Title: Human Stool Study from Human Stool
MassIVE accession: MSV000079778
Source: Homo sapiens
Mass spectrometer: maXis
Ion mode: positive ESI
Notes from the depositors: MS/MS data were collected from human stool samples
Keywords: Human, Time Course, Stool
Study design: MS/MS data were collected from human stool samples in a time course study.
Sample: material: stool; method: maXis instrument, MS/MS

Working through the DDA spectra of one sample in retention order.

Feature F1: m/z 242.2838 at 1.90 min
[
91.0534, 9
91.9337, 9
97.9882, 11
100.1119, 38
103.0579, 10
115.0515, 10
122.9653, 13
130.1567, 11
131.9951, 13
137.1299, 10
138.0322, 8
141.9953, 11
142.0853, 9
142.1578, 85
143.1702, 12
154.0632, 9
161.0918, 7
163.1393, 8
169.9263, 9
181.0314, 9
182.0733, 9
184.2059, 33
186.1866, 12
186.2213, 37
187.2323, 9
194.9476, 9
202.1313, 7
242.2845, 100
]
Main product ions: 186.2213 C12H28N+, 184.2059 C12H26N+, 142.1578 C9H20N+, 100.1119 C6H14N+. The ion is C16H36N+. Likely class: Organonitrogen compounds. (p = 0.99)

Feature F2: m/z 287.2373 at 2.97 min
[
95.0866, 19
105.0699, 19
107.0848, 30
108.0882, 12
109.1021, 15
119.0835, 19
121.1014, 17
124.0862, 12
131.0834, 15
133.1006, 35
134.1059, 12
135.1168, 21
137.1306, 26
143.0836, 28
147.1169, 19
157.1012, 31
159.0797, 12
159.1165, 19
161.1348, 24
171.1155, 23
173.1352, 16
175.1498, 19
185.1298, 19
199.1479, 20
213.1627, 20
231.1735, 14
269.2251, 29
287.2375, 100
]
Assigned ions: 269.2251 C20H29+, 157.1012 C12H13+, 133.1006 C10H13+, 107.0848 C8H11+. The ion is C20H31O+. (p = 0.99).
Structure candidates, most likely first: Agatholal, C=C1CCC2C(C)(C=O)CCCC2(C)C1CCC(C)=CCO as [M+H-H2O]+ (0.32); miltiradien-20-al, CC(C)C1=CCC2=C(CCC3C(C)(C)CCCC23C=O)C1 as [M+H]+ (0.05); levopimaradienal, CC(C)C1=CCC2C(=C1)CCC1C(C)(C=O)CCCC21C as [M+H]+ (0.03); something else (0.60)

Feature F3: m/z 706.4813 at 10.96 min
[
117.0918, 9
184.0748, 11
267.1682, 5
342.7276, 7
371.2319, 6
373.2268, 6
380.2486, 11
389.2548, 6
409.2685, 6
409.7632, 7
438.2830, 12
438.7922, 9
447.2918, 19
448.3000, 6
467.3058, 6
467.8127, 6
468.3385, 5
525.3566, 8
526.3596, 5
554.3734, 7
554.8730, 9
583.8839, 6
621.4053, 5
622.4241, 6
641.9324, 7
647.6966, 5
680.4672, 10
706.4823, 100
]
Fragments: 680.4672 C38H67NO7P+, 448.3000 C26H43NO3P+, 447.2918 C23H44O6P+, 409.2685 C20H42O6P+, 371.2319 C20H36O4P+, 117.0918 C6H13O2+. ether phosphatidylcholine; PC O-32:7; C40H68NO7P; [M+H]+. Only the total of carbons and double bonds is known.

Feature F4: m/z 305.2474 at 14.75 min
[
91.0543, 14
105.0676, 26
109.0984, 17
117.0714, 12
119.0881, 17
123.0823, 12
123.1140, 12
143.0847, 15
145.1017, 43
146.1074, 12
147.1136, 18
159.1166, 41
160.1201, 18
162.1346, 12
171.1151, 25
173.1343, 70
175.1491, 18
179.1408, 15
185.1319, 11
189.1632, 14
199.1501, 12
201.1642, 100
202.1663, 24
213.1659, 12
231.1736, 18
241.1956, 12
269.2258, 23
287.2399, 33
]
Main product ions: 201.1642 C15H21+, 173.1343 C13H17+, 145.1017 C11H13+. The ion is C20H33O2+. (p = 1.00)

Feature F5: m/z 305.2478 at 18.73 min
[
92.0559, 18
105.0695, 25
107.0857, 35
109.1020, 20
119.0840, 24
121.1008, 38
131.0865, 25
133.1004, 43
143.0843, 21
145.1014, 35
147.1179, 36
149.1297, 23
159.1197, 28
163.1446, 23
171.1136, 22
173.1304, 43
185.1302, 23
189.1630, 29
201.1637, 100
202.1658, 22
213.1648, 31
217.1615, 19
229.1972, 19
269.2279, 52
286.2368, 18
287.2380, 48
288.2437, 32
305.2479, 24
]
Fragment formulas: 269.2279 C20H29+, 201.1637 C15H21+. The ion is C20H33O2+. (p = 1.00)
